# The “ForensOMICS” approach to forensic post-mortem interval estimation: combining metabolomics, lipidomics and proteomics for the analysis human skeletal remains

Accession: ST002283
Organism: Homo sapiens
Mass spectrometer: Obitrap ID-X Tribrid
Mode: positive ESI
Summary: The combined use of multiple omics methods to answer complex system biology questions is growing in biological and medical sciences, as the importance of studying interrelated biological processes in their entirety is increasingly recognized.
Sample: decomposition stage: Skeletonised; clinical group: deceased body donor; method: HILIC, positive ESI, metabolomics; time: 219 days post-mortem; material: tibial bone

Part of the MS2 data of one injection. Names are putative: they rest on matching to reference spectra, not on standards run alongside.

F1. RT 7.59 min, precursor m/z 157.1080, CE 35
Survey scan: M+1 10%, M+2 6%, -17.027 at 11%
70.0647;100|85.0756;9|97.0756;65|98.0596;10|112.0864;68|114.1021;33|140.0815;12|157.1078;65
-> Composition C6H13N4O+; not identified further. Likely class: Carboxylic acids and derivatives. Estimated probability 1.00.
Candidates, with the chance of each: Arginine, NC(N)=NCCCC(N)C(=O)O as [M+H-H2O]+ (0.30); 1-carbamimidoylpyrrolidine-2-carboxamide, N=C(N)N1CCCC1C(N)=O as [M+H]+ (0.07); 3-amino-2-oxopiperidine-1-carboximidamide, N=C(N)N1CCCC(N)C1=O as [M+H]+ (0.06); 2-amino-4-(3-aminopropyl)-1,4-dihydroimidazol-5-one, NCCCC1N=C(N)NC1=O as [M+H]+ (0.05); something else (0.52)
Assigned peaks: 70.0647 C4H8N+ (loss of C2H5N3O); 85.0756 C4H9N2+ (loss of C2H4N2O); 97.0756 C5H9N2+ (loss of CH4N2O); 98.0596 C5H8NO+ (loss of CH5N3); 112.0864 C5H10N3+ (loss of CH3NO); 114.1021 C5H12N3+ (loss of HNCO); 140.0815 C6H10N3O+ (loss of NH3); 157.1078 C6H13N4O+ (precursor)

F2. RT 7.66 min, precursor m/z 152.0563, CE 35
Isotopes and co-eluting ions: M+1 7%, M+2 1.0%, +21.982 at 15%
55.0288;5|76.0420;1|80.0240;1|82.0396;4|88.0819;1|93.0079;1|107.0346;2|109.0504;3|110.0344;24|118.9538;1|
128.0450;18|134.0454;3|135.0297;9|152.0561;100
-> Composition C5H6N5O+; not identified further. Likely class: Imidazopyrimidines. Estimated probability 1.00.
Assigned peaks: 55.0288 C2H3N2+ (loss of C3H3N3O); 80.0240 C3H2N3+ (loss of C2H4N2O); 82.0396 C3H4N3+ (loss of C2H2N2O); 93.0079 C4HN2O+ (loss of CH5N3); 107.0346 C4H3N4+ (loss of CH3NO); 109.0504 C4H5N4+ (loss of HNCO); 110.0344 C4H4N3O+ (loss of CH2N2); 134.0454 C5H4N5+ (loss of H2O); 135.0297 C5H3N4O+ (loss of NH3); 152.0561 C5H6N5O+ (precursor)

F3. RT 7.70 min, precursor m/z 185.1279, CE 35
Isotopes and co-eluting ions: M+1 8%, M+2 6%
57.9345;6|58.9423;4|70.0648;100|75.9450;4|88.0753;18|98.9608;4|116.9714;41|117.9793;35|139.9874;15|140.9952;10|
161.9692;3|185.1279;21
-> Ion C9H17N2O2+, likely [M+H]+ of C9H16N2O2; structure open. Likely class: Carboxylic acids and derivatives. Estimated probability 0.95.
Candidates for C9H16N2O2 [M+H]+, with the chance of each: morpholin-4-yl(pyrrolidin-2-yl)methanone, O=C(C1CCCN1)N1CCOCC1 (0.28); something else (0.72)
Assigned peaks: 70.0648 C4H8N+; 88.0753 C4H10NO+ (loss of C5H7NO); 185.1279 C9H17N2O2+ (precursor)

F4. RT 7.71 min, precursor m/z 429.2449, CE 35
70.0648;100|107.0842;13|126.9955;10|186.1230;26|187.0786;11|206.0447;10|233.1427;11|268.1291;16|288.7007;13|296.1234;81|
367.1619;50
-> Not annotated.

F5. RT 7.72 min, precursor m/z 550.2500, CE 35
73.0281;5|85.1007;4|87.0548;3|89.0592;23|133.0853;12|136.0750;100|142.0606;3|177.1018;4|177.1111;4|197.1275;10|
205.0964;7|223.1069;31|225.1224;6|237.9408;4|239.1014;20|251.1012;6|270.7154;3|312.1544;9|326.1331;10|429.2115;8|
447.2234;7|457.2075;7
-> Ion C25H36N5O9+, likely [M+H]+ of C25H35N5O9; structure open. Likely class: Polypeptides. Estimated probability 0.95.
Candidates for C25H35N5O9 [M+H]+, with the chance of each: CC(C)CC(NC(=O)C1CCC(=O)N1)C(=O)NC(CO)C(=O)NC(Cc1ccc(O)cc1)C(=O)NCC(=O)O (in silico) (0.12); CCC(C)C(NC(=O)C1CCC(=O)N1)C(=O)NC(CO)C(=O)NC(Cc1ccc(O)cc1)C(=O)NCC(=O)O (in silico) (0.04); something else (0.84)
Assigned peaks: 73.0281 C3H5O2+; 85.1007 C6H13+; 89.0592 C4H9O2+; 133.0853 C6H13O3+; 136.0750 C8H10NO+; 177.1111 C8H17O4+; 197.1275 C10H17N2O2+; 205.0964 C11H13N2O2+; 223.1069 C11H15N2O3+; 225.1224 C11H17N2O3+; 239.1014 C11H15N2O4+; 251.1012 C12H15N2O4+; 312.1544 C14H22N3O5+; 326.1331 C14H20N3O6+; 429.2115 C22H29N4O5+; 457.2075 C23H29N4O6+ (loss of C2H7NO3)

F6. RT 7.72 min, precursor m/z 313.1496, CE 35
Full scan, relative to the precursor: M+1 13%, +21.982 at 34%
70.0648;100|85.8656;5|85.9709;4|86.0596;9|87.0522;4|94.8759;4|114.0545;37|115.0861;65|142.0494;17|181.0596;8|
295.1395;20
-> Ion C13H21N4O5+, likely [M+H]+ of C13H20N4O5; structure open. Likely class: Carboxylic acids and derivatives. Estimated probability 0.99.
Candidates for C13H20N4O5 [M+H]+, with the chance of each: NC(=O)C1CCCN1C(=O)CNC(=O)C1CC(O)CN1C=O (in silico) (0.20); something else (0.80)
Assigned peaks: 70.0648 C4H8N+; 86.0596 C4H8NO+; 114.0545 C5H8NO2+; 115.0861 C5H11N2O+; 142.0494 C6H8NO3+; 181.0596 C8H9N2O3+; 295.1395 C13H19N4O4+ (loss of H2O)

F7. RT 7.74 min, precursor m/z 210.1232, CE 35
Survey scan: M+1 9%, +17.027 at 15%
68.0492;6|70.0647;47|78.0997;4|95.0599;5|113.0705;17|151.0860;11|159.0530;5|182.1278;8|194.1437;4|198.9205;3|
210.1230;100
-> Ion C10H16N3O2+, likely [M+H]+ of C10H15N3O2; structure open. Estimated probability 0.88.
Assigned peaks: 68.0492 C4H6N+; 70.0647 C4H8N+; 95.0599 C5H7N2+; 113.0705 C5H9N2O+ (loss of C5H7NO); 151.0860 C8H11N2O+ (loss of C2H5NO); 182.1278 C9H16N3O+ (loss of CO); 210.1230 C10H16N3O2+ (precursor)

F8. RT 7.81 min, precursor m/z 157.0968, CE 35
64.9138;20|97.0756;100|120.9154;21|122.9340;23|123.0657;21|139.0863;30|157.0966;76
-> Composition C7H13N2O2+; not identified further. Estimated probability 0.98.
Assigned peaks: 97.0756 C5H9N2+ (loss of C2H4O2); 139.0863 C7H11N2O+ (loss of H2O); 157.0966 C7H13N2O2+ (precursor)

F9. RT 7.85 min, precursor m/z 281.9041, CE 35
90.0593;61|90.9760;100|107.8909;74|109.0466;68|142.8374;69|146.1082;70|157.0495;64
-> Unknown.

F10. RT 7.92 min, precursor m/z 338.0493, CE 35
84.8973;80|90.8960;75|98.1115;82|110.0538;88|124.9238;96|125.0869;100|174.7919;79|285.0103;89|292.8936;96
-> Unassigned.

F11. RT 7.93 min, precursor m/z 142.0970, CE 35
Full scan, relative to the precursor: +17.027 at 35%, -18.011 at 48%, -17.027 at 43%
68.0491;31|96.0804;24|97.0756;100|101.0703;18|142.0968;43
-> Ion C6H12N3O+, likely [M+H]+ of C6H11N3O; structure open. Likely class: Carboxylic acids and derivatives. Estimated probability 0.91.
Assigned peaks: 68.0491 C4H6N+ (loss of C2H6N2O); 97.0756 C5H9N2+ (loss of CH3NO); 101.0703 C4H9N2O+ (loss of C2H3N); 142.0968 C6H12N3O+ (precursor)

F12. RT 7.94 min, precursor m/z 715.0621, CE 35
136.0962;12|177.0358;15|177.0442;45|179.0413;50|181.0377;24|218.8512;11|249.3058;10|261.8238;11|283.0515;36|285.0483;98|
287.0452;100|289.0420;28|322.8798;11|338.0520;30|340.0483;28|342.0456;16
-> Unknown.

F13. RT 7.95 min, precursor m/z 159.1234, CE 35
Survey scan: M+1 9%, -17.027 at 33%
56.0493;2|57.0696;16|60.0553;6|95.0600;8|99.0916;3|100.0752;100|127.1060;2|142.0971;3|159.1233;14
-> Ion C6H15N4O+, likely [M+H]+ of C6H14N4O; structure open. Estimated probability 0.99.
Assigned peaks: 57.0696 C4H9+; 95.0600 C5H7N2+ (loss of CH8N2O); 100.0752 C5H10NO+ (loss of CH5N3); 159.1233 C6H15N4O+ (precursor)

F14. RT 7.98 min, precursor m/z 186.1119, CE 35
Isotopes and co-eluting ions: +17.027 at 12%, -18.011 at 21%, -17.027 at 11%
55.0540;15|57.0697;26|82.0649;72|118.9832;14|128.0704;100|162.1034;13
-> Composition C9H16NO3+; not identified further. Estimated probability 1.00.
Assigned peaks: 55.0540 C4H7+; 57.0697 C4H9+; 82.0649 C5H8N+; 128.0704 C6H10NO2+ (loss of C3H6O)

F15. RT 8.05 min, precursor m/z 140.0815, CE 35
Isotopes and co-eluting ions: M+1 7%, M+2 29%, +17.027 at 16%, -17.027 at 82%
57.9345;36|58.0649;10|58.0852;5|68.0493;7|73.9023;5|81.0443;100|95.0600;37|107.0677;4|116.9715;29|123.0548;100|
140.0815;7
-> Composition C6H10N3O+; not identified further. Estimated probability 1.00.
Assigned peaks: 58.0649 C3H8N+ (loss of C3H2N2O); 68.0493 C4H6N+ (loss of C2H4N2O); 81.0443 C4H5N2+ (loss of C2H5NO); 95.0600 C5H7N2+ (loss of CH3NO); 123.0548 C6H7N2O+ (loss of NH3); 140.0815 C6H10N3O+ (precursor)

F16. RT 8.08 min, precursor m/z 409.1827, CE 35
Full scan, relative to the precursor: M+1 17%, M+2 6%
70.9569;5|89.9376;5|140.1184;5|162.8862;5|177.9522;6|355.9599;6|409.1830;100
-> Not annotated.

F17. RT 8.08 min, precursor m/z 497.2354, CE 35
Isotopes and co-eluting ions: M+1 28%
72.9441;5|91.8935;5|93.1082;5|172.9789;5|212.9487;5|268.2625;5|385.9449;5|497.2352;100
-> No confident match or formula.

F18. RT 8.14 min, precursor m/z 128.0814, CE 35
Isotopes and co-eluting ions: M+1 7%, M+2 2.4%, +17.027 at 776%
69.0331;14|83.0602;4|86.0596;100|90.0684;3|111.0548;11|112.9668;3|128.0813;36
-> Composition C5H10N3O+; not identified further. Estimated probability 1.00.
Assigned peaks: 69.0331 C4H5O+ (loss of CH5N3); 83.0602 C4H7N2+ (loss of CH3NO); 86.0596 C4H8NO+ (loss of CH2N2); 111.0548 C5H7N2O+ (loss of NH3); 128.0813 C5H10N3O+ (precursor)

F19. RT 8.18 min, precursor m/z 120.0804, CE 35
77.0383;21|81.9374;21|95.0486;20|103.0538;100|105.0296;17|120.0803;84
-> Composition C8H10N+; not identified further. Estimated probability 1.00.
Assigned peaks: 77.0383 C6H5+ (loss of C2H5N); 103.0538 C8H7+ (loss of NH3); 120.0803 C8H10N+ (precursor)

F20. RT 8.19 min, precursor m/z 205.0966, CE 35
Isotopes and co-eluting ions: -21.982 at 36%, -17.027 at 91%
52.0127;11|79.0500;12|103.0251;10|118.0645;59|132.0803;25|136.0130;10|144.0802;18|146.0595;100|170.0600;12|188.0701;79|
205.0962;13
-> Putatively Tryptophan (C11H12N2O2, [M+H]+): NC(Cc1c[nH]c2ccccc12)C(=O)O Ambiguous: O=C(O)CNCc1c[nH]c2ccccc12 fits too. (Organoheterocyclic compounds / Indoles and derivatives).
Assigned peaks: 118.0645 C8H8N+ (loss of C3H5NO2); 132.0803 C9H10N+ (loss of C2H3NO2); 144.0802 C10H10N+ (loss of CH3NO2); 146.0595 C9H8NO+ (loss of C2H5NO); 170.0600 C11H8NO+ (loss of H2O + NH3); 188.0701 C11H10NO2+ (loss of NH3); 205.0962 C11H13N2O2+ (precursor)

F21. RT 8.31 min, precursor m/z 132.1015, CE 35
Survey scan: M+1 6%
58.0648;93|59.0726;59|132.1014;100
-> Composition C6H14NO2+; not identified further. Estimated probability 1.00.
Candidates for C6H13NO2 [M+H]+, with the chance of each: Alanine betaine, CC(C(=O)[O-])[N+](C)(C)C (0.27); something else (0.73)
Assigned peaks: 58.0648 C3H8N+ (loss of C3H6O2); 132.1014 C6H14NO2+ (precursor)

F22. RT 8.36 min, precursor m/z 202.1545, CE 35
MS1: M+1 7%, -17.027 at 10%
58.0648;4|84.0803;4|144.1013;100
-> Composition C9H20N3O2+; not identified further. Estimated probability 0.97.
Assigned peaks: 84.0803 C5H10N+; 144.1013 C7H14NO2+ (loss of C2H6N2)

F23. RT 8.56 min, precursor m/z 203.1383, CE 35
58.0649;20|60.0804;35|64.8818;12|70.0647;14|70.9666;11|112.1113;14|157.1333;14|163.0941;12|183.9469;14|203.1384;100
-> Composition C9H19N2O3+; not identified further. Estimated probability 0.97.
Candidates for C9H18N2O3 [M+H]+, with the chance of each: 2-[[2-[ethyl(methyl)amino]-2-oxoethyl]amino]butanoic acid, CCC(NCC(=O)N(C)CC)C(=O)O (0.11); something else (0.89)
Assigned peaks: 58.0649 C3H8N+; 60.0804 C3H10N+; 70.0647 C4H8N+; 112.1113 C7H14N+ (loss of C2H5NO3); 157.1333 C8H17N2O+ (loss of CH2O2); 203.1384 C9H19N2O3+ (precursor)

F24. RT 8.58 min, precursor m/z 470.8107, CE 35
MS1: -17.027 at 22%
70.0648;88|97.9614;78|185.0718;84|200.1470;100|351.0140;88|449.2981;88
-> Unassigned.

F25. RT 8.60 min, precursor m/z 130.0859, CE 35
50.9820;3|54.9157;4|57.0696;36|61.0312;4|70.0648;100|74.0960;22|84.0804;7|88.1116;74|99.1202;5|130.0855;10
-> Ion C6H12NO2+, likely [M+H]+ of C6H11NO2; structure open. Estimated probability 0.94.
Assigned peaks: 57.0696 C4H9+ (loss of C2H3NO2); 70.0648 C4H8N+ (loss of C2H4O2); 74.0960 C4H12N+ (loss of C2O2); 84.0804 C5H10N+ (loss of CH2O2); 130.0855 C6H12NO2+ (precursor)
